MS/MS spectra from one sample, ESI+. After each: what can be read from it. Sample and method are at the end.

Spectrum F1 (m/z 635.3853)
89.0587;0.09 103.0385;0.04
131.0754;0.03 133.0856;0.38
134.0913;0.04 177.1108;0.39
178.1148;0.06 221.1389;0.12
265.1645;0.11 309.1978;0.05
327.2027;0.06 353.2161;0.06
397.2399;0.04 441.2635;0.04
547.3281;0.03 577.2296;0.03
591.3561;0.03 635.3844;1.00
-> Composition C28H59O15+; not identified further. (p = 0.99). Elutes at 180 s.
Annotated peaks: 89.0587 C4H9O2+; 103.0385 C4H7O3+; 133.0856 C6H13O3+; 177.1108 C8H17O4+; 221.1389 C10H21O5+; 265.1645 C12H25O6+; 327.2027 C14H31O8+; 353.2161 C16H33O8+; 397.2399 C18H37O9+; 547.3281 C24H51O13+ (loss of C4H8O2); 591.3561 C26H55O14+ (loss of C2H4O); 635.3844 precursor

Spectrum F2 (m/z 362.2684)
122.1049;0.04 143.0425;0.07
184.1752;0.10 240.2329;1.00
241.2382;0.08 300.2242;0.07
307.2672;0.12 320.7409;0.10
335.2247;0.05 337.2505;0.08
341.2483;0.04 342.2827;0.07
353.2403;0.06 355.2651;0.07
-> Composition C22H36NO3+; not identified further. (p = 0.95). Elutes at 278 s.
Annotated peaks: 240.2329 C15H30NO+

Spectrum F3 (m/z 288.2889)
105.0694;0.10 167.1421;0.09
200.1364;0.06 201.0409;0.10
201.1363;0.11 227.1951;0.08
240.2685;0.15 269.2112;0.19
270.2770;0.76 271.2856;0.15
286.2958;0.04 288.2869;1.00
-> Composition C17H38NO2+; not identified further. (p = 0.96). Elutes at 330 s.
Annotated peaks: 240.2685 C16H34N+ (loss of CH4O2); 270.2770 C17H36NO+ (loss of H2O); 288.2869 precursor

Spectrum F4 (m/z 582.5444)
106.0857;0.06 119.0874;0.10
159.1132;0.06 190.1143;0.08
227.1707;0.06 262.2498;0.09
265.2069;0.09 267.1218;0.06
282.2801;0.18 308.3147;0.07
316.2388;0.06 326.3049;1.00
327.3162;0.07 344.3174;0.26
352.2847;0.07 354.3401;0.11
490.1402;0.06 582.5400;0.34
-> Composition C36H72NO4+; not identified further. (p = 0.96). Elutes at 580 s.
Annotated peaks: 106.0857 C4H12NO2+; 282.2801 C18H36NO+; 326.3049 C20H40NO2+; 344.3174 C20H42NO3+; 582.5400 precursor

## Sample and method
Organism or sample type: Homo sapiens
Acquired on: maXis
Study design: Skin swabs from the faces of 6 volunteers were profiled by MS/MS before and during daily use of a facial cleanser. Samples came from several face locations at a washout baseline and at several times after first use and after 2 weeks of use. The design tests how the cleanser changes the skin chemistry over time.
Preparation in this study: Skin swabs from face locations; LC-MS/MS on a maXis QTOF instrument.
Material: facial skin swab
Time: day 14, 0 hours after use
Treatment: Colgate facial cleanser
Data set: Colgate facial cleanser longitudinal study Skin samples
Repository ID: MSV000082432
